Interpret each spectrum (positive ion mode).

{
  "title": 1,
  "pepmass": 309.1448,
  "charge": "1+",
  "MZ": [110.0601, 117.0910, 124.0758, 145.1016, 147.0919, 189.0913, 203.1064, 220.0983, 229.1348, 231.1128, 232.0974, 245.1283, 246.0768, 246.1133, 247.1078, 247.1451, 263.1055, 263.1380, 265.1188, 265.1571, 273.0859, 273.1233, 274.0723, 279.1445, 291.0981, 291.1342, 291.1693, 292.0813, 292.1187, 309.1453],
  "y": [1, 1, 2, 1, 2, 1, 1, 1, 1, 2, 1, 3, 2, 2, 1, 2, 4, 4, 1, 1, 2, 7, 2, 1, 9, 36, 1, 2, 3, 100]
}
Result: Ion formula C15H21N2O5+; adduct and structure open. (p = 1.00). tR 2.4 min.
Assigned peaks: m/z 309.1453 precursor; m/z 292.1187 C15H18NO5+; m/z 291.1342 C15H19N2O4+; m/z 273.1233 C15H17N2O3+; m/z 247.1451 C14H19N2O2+; m/z 246.1133 C14H16NO3+; m/z 246.0768 C13H12NO4+; m/z 245.1283 C14H17N2O2+; m/z 231.1128 C13H15N2O2+; m/z 147.0919 C9H11N2+; m/z 124.0758 C7H10NO+

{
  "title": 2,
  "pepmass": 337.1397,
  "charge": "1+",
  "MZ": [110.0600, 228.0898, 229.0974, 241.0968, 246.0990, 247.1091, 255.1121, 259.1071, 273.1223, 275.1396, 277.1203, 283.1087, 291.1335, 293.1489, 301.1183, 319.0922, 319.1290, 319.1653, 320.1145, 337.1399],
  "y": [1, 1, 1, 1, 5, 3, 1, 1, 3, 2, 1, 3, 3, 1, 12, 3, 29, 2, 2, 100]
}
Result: C16H21N2O6+; most likely C16H20N2O6 as [M+H]+. No structure assigned. (p = 0.92). tR 2.4 min.
Assigned peaks: m/z 337.1399 precursor; m/z 319.1290 C16H19N2O5+; m/z 301.1183 C16H17N2O4+; m/z 291.1335 C15H19N2O4+; m/z 283.1087 C16H15N2O3+; m/z 275.1396 C15H19N2O3+; m/z 259.1071 C14H15N2O3+; m/z 246.0990 C13H14N2O3+•; m/z 241.0968 C14H13N2O2+

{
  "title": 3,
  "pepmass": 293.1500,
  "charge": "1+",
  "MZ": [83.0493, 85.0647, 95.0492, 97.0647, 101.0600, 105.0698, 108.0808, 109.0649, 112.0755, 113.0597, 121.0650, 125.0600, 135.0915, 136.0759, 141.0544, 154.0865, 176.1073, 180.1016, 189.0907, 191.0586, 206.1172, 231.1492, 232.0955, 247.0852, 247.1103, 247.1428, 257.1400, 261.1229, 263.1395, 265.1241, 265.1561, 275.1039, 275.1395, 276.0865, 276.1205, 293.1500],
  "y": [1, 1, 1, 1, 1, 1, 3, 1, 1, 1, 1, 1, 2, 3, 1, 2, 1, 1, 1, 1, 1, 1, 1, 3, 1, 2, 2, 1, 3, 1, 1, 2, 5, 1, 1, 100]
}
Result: Ion formula C15H21N2O4+; adduct and structure open. (p = 0.97). tR 2.4 min.
Assigned peaks: m/z 293.1500 precursor; m/z 275.1395 C15H19N2O3+; m/z 263.1395 C14H19N2O3+; m/z 261.1229 C14H17N2O3+; m/z 231.1492 C14H19N2O+; m/z 206.1172 C12H16NO2+; m/z 191.0586 C10H9NO3+•; m/z 189.0907 C12H13O2+; m/z 180.1016 C10H14NO2+; m/z 176.1073 C11H14NO+; m/z 154.0865 C8H12NO2+; m/z 141.0544 C7H9O3+; m/z 136.0759 C8H10NO+; m/z 135.0915 C8H11N2+; m/z 125.0600 C7H9O2+; m/z 121.0650 C8H9O+; m/z 113.0597 C6H9O2+; m/z 112.0755 C6H10NO+; m/z 109.0649 C7H9O+; m/z 108.0808 C7H10N+; m/z 105.0698 C8H9+; m/z 101.0600 C5H9O2+; m/z 97.0647 C6H9O+; m/z 95.0492 C6H7O+; m/z 85.0647 C5H9O+; m/z 83.0493 C5H7O+

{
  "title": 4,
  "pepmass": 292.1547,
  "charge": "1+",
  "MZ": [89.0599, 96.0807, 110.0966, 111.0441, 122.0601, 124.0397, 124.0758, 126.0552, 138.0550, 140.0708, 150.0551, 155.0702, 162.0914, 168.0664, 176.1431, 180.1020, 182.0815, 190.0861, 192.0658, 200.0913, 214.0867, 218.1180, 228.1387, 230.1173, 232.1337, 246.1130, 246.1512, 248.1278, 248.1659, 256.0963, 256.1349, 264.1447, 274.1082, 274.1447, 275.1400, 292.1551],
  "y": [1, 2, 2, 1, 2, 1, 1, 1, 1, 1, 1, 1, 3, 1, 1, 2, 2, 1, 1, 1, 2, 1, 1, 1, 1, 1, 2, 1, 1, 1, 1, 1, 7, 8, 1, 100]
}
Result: Ion formula C16H22NO4+; adduct and structure open. (p = 0.99). tR 2.3 min.
Assigned peaks: m/z 292.1551 precursor; m/z 274.1447 C16H20NO3+; m/z 248.1278 C14H18NO3+; m/z 246.1130 C14H16NO3+; m/z 232.1337 C14H18NO2+; m/z 230.1173 C14H16NO2+; m/z 228.1387 C15H18NO+; m/z 218.1180 C13H16NO2+; m/z 214.0867 C13H12NO2+; m/z 200.0913 C9H14NO4+; m/z 192.0658 C10H10NO3+; m/z 190.0861 C11H12NO2+; m/z 182.0815 C9H12NO3+; m/z 180.1020 C10H14NO2+; m/z 176.1431 C12H18N+; m/z 168.0664 C8H10NO3+; m/z 162.0914 C10H12NO+; m/z 155.0702 C8H11O3+; m/z 150.0551 C8H8NO2+; m/z 140.0708 C7H10NO2+; m/z 138.0550 C7H8NO2+; m/z 126.0552 C6H8NO2+; m/z 124.0758 C7H10NO+; m/z 124.0397 C6H6NO2+; m/z 122.0601 C7H8NO+; m/z 111.0441 C6H7O2+; m/z 110.0966 C7H12N+; m/z 96.0807 C6H10N+

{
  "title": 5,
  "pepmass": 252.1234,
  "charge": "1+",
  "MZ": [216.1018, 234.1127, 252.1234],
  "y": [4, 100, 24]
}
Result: C13H18NO4+; most likely C13H17NO4 as [M+H]+. No structure assigned. (p = 0.96). tR 2.4 min.
Assigned peaks: m/z 252.1234 precursor; m/z 234.1127 C13H16NO3+; m/z 216.1018 C13H14NO2+

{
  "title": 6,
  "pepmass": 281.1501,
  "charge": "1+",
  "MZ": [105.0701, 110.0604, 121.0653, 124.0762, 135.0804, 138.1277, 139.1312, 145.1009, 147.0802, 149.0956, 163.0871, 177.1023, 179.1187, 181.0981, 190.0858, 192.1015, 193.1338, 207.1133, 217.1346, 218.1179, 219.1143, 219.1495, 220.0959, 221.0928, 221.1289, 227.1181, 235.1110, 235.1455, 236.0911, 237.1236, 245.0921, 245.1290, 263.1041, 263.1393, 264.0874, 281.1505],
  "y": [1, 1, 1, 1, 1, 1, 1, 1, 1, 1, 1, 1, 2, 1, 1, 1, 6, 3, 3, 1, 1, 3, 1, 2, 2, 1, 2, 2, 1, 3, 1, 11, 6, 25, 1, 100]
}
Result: Ion formula C14H21N2O4+; adduct and structure open. (p = 0.97). tR 2.4 min.
Assigned peaks: m/z 281.1505 precursor; m/z 263.1393 C14H19N2O3+; m/z 245.1290 C14H17N2O2+; m/z 237.1236 C12H17N2O3+; m/z 236.0911 C12H14NO4+; m/z 227.1181 C14H15N2O+; m/z 221.1289 C12H17N2O2+; m/z 221.0928 C11H13N2O3+; m/z 219.1495 C13H19N2O+; m/z 218.1179 C13H16NO2+; m/z 207.1133 C11H15N2O2+; m/z 193.1338 C11H17N2O+; m/z 190.0858 C11H12NO2+; m/z 179.1187 C10H15N2O+; m/z 163.0871 C9H11N2O+; m/z 147.0802 C10H11O+; m/z 138.1277 C9H16N+; m/z 124.0762 C7H10NO+

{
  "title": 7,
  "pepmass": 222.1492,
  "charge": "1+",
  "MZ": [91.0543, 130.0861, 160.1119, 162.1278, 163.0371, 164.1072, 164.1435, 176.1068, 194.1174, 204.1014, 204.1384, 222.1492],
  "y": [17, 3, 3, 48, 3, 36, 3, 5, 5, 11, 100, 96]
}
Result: Ion formula C13H20NO2+; adduct and structure open. (p = 1.00). tR 2.4 min.
Assigned peaks: m/z 222.1492 precursor; m/z 204.1384 C13H18NO+; m/z 194.1174 C11H16NO2+; m/z 176.1068 C11H14NO+; m/z 164.1072 C10H14NO+; m/z 162.1278 C11H16N+; m/z 91.0543 C7H7+

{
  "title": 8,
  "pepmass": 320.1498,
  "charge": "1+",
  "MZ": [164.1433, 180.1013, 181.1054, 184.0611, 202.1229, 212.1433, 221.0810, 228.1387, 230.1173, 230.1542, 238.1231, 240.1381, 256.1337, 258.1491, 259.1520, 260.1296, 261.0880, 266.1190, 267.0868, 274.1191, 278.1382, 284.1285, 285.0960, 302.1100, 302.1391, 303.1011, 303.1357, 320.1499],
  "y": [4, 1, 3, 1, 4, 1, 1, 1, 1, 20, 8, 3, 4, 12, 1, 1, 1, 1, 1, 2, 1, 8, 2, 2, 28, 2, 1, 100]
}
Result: C17H22NO5+; most likely C17H21NO5 as [M+H]+. No structure assigned. (p = 0.97). tR 2.2 min.
Assigned peaks: m/z 320.1499 precursor; m/z 302.1391 C17H20NO4+; m/z 284.1285 C17H18NO3+; m/z 258.1491 C16H20NO2+; m/z 256.1337 C16H18NO2+; m/z 240.1381 C16H18NO+; m/z 238.1231 C16H16NO+; m/z 230.1542 C15H20NO+; m/z 230.1173 C14H16NO2+; m/z 202.1229 C13H16NO+; m/z 180.1013 C10H14NO2+; m/z 164.1433 C11H18N+

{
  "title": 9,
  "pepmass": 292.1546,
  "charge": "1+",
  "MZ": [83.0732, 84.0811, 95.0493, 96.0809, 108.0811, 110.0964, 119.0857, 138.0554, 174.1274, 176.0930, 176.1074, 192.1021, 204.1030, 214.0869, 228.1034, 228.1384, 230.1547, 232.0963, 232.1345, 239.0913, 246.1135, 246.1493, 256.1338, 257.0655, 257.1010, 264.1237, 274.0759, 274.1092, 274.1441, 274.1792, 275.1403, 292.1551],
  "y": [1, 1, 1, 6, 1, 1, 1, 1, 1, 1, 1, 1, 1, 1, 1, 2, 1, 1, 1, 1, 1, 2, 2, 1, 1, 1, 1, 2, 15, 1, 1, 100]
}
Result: C16H22NO4+; most likely C16H21NO4 as [M+H]+. No structure assigned. (p = 0.93). tR 2.2 min.
Assigned peaks: m/z 292.1551 precursor; m/z 274.1441 C16H20NO3+; m/z 256.1338 C16H18NO2+; m/z 246.1493 C15H20NO2+; m/z 246.1135 C14H16NO3+; m/z 232.0963 C13H14NO3+; m/z 230.1547 C15H20NO+; m/z 228.1384 C15H18NO+; m/z 174.1274 C12H16N+; m/z 138.0554 C7H8NO2+; m/z 119.0857 C9H11+; m/z 110.0964 C7H12N+; m/z 96.0809 C6H10N+; m/z 95.0493 C6H7O+; m/z 84.0811 C5H10N+
Ranked candidates for C16H21NO4 [M+H]+: O=C1CC2CC3C(=O)C4(O)N5CCCC13C4(C2)C(O)CC5 0.18; O=C1C=C2C(O)(CCCN3CCC4=CCC(O)CC423)CO1 0.12; something else 0.70

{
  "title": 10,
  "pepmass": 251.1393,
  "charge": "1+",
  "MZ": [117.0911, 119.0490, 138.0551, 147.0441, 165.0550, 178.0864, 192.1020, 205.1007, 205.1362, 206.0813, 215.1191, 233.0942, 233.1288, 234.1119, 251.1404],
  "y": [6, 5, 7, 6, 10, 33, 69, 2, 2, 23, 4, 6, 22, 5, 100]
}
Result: Ion formula C13H19N2O3+; adduct and structure open. (p = 1.00). tR 2.4 min.
Assigned peaks: m/z 251.1404 precursor; m/z 234.1119 C13H16NO3+; m/z 233.1288 C13H17N2O2+; m/z 206.0813 C11H12NO3+; m/z 192.1020 C11H14NO2+; m/z 178.0864 C10H12NO2+; m/z 165.0550 C9H9O3+; m/z 147.0441 C9H7O2+; m/z 138.0551 C7H8NO2+; m/z 119.0490 C8H7O+; m/z 117.0911 C6H13O2+

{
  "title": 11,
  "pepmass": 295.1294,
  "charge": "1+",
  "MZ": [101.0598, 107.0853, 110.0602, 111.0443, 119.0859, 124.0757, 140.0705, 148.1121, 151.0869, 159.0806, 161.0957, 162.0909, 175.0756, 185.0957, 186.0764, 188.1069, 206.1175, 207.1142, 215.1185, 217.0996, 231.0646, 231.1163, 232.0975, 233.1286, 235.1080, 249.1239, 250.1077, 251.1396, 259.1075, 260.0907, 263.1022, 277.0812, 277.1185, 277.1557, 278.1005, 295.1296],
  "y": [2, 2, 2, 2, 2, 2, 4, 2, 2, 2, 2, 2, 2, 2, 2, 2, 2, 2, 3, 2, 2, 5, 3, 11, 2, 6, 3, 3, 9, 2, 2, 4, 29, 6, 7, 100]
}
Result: Ion formula C14H19N2O5+; adduct and structure open. (p = 1.00). tR 2.2 min.
Assigned peaks: m/z 295.1296 precursor; m/z 277.1185 C14H17N2O4+; m/z 263.1022 C13H15N2O4+; m/z 259.1075 C14H15N2O3+; m/z 251.1396 C13H19N2O3+; m/z 250.1077 C13H16NO4+; m/z 249.1239 C13H17N2O3+; m/z 235.1080 C12H15N2O3+; m/z 233.1286 C13H17N2O2+; m/z 232.0975 C13H14NO3+; m/z 231.0646 C13H11O4+; m/z 215.1185 C13H15N2O+; m/z 206.1175 C12H16NO2+; m/z 188.1069 C12H14NO+; m/z 186.0764 C8H12NO4+; m/z 185.0957 C13H13O+; m/z 175.0756 C11H11O2+; m/z 162.0909 C10H12NO+; m/z 161.0957 C11H13O+; m/z 159.0806 C11H11O+; m/z 151.0869 C8H11N2O+; m/z 148.1121 C10H14N+; m/z 140.0705 C7H10NO2+; m/z 124.0757 C7H10NO+; m/z 119.0859 C9H11+; m/z 111.0443 C6H7O2+; m/z 110.0602 C6H8NO+; m/z 107.0853 C8H11+; m/z 101.0598 C5H9O2+

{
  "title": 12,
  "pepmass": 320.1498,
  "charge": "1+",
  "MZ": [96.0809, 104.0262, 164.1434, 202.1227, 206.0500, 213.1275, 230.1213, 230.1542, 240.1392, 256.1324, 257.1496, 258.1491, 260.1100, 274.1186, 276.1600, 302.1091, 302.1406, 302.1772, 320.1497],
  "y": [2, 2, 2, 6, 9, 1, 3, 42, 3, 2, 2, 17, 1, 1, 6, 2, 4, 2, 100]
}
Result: C17H22NO5+; most likely C17H21NO5 as [M+H]+. No structure assigned. (p = 0.71). tR 2.4 min.
Assigned peaks: m/z 320.1497 precursor; m/z 276.1600 C16H22NO3+; m/z 258.1491 C16H20NO2+; m/z 256.1324 C16H18NO2+; m/z 240.1392 C16H18NO+; m/z 230.1542 C15H20NO+; m/z 202.1227 C13H16NO+; m/z 164.1434 C11H18N+; m/z 96.0809 C6H10N+

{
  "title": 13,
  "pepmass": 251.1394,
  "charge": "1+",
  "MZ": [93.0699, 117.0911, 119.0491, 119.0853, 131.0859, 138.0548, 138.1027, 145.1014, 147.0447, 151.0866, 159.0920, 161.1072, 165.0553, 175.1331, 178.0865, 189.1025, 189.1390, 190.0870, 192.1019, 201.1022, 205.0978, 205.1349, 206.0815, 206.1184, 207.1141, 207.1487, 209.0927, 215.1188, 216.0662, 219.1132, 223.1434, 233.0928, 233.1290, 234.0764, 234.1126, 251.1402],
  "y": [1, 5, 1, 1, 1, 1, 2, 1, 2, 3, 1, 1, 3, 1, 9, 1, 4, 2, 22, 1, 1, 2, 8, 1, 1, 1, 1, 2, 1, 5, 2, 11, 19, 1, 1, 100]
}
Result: Ion formula C13H19N2O3+; adduct and structure open. (p = 1.00). tR 2.3 min.
Assigned peaks: m/z 251.1402 precursor; m/z 234.1126 C13H16NO3+; m/z 233.1290 C13H17N2O2+; m/z 223.1434 C12H19N2O2+; m/z 219.1132 C12H15N2O2+; m/z 215.1188 C13H15N2O+; m/z 206.1184 C12H16NO2+; m/z 206.0815 C11H12NO3+; m/z 205.0978 C11H13N2O2+; m/z 201.1022 C12H13N2O+; m/z 192.1019 C11H14NO2+; m/z 190.0870 C11H12NO2+; m/z 189.1390 C12H17N2+; m/z 189.1025 C11H13N2O+; m/z 178.0865 C10H12NO2+; m/z 165.0553 C9H9O3+; m/z 151.0866 C8H11N2O+; m/z 147.0447 C9H7O2+; m/z 138.0548 C7H8NO2+; m/z 119.0491 C8H7O+; m/z 117.0911 C6H13O2+

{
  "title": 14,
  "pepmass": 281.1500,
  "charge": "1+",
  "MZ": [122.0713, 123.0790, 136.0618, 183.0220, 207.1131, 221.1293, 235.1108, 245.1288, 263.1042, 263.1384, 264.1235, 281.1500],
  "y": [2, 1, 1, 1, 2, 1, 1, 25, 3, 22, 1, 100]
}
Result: Ion formula C14H21N2O4+; adduct and structure open. (p = 0.99). tR 2.2 min.
Assigned peaks: m/z 281.1500 precursor; m/z 263.1384 C14H19N2O3+; m/z 245.1288 C14H17N2O2+; m/z 207.1131 C11H15N2O2+
Ranked candidates for C14H20N2O4 [M+H]+: NCCCC(NC(Cc1ccccc1)C(=O)O)C(=O)O 0.16; 2,5-bis(propylamino)terephthalic acid, CCCNc1cc(C(=O)O)c(NCCC)cc1C(=O)O 0.09; something else 0.75

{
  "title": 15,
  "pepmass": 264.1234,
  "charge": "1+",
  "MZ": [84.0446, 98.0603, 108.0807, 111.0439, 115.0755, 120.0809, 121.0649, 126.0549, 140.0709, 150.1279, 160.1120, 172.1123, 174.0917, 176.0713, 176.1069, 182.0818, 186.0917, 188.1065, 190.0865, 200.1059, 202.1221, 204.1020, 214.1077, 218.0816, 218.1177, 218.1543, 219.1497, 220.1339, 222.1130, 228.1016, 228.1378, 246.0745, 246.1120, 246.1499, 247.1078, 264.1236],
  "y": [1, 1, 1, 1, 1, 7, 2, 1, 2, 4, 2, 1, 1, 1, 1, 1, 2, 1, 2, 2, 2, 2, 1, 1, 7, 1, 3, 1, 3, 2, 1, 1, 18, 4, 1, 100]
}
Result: Ion formula C14H18NO4+; adduct and structure open. (p = 1.00). tR 2.2 min.
Assigned peaks: m/z 264.1236 precursor; m/z 246.1120 C14H16NO3+; m/z 228.1016 C14H14NO2+; m/z 222.1130 C12H16NO3+; m/z 220.1339 C13H18NO2+; m/z 218.1177 C13H16NO2+; m/z 218.0816 C12H12NO3+; m/z 214.1077 C10H16NO4+; m/z 204.1020 C12H14NO2+; m/z 202.1221 C13H16NO+; m/z 190.0865 C11H12NO2+; m/z 188.1065 C12H14NO+; m/z 186.0917 C12H12NO+; m/z 182.0818 C9H12NO3+; m/z 176.1069 C11H14NO+; m/z 176.0713 C10H10NO2+; m/z 174.0917 C11H12NO+; m/z 172.1123 C12H14N+; m/z 160.1120 C11H14N+; m/z 150.1279 C10H16N+; m/z 140.0709 C7H10NO2+; m/z 126.0549 C6H8NO2+; m/z 121.0649 C8H9O+; m/z 120.0809 C8H10N+; m/z 115.0755 C6H11O2+; m/z 111.0439 C6H7O2+; m/z 108.0807 C7H10N+; m/z 98.0603 C5H8NO+; m/z 84.0446 C4H6NO+

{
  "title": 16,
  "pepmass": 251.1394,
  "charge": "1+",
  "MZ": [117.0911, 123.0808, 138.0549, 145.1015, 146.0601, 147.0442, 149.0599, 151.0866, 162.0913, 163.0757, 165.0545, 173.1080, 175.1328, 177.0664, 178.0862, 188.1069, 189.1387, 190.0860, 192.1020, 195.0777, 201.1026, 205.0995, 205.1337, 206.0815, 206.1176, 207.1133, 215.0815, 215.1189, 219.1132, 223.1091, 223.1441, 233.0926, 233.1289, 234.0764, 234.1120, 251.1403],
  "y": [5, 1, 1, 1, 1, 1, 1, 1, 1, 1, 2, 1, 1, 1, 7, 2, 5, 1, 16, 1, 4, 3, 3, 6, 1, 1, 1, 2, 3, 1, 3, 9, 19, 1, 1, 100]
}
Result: Ion formula C13H19N2O3+; adduct and structure open. (p = 1.00). tR 2.2 min.
Assigned peaks: m/z 251.1403 precursor; m/z 234.1120 C13H16NO3+; m/z 233.1289 C13H17N2O2+; m/z 223.1441 C12H19N2O2+; m/z 219.1132 C12H15N2O2+; m/z 215.1189 C13H15N2O+; m/z 207.1133 C11H15N2O2+; m/z 206.1176 C12H16NO2+; m/z 206.0815 C11H12NO3+; m/z 205.1337 C12H17N2O+; m/z 201.1026 C12H13N2O+; m/z 192.1020 C11H14NO2+; m/z 190.0860 C11H12NO2+; m/z 189.1387 C12H17N2+; m/z 188.1069 C12H14NO+; m/z 178.0862 C10H12NO2+; m/z 173.1080 C11H13N2+; m/z 165.0545 C9H9O3+; m/z 151.0866 C8H11N2O+; m/z 149.0599 C9H9O2+; m/z 147.0442 C9H7O2+; m/z 138.0549 C7H8NO2+; m/z 123.0808 C8H11O+; m/z 117.0911 C6H13O2+

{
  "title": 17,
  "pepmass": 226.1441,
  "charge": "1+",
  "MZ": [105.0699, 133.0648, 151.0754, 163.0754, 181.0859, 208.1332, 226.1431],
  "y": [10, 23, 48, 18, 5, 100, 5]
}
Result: C12H20NO3+; most likely C12H19NO3 as [M+H]+. No structure assigned. (p = 0.99). tR 2.2 min.
Assigned peaks: m/z 226.1431 precursor; m/z 208.1332 C12H18NO2+; m/z 181.0859 C10H13O3+; m/z 163.0754 C10H11O2+; m/z 151.0754 C9H11O2+; m/z 133.0648 C9H9O+; m/z 105.0699 C8H9+

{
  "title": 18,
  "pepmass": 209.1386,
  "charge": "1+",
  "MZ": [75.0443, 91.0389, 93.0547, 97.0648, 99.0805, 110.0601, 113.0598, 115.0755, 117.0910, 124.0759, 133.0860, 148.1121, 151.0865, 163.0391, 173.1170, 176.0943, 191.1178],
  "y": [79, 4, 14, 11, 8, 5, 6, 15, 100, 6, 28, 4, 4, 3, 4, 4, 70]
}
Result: C9H21O5+; most likely C9H20O5 as [M+H]+. No structure assigned. (p = 0.98). tR 2.4 min.
Assigned peaks: m/z 133.0860 C6H13O3+; m/z 117.0910 C6H13O2+; m/z 115.0755 C6H11O2+; m/z 113.0598 C6H9O2+; m/z 99.0805 C6H11O+; m/z 97.0648 C6H9O+; m/z 93.0547 C3H9O3+; m/z 91.0389 C3H7O3+; m/z 75.0443 C3H7O2+

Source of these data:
Source given for the study: environmental samples
Acquired on: Q Exactive
Preparation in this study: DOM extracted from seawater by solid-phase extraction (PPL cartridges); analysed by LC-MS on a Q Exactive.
Setting: coral reef
Extract: solid-phase extraction (PPL)
Method: Q Exactive LC-MS
Material: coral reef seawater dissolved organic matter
Project: DOM - Curacao Coral Reef
Repository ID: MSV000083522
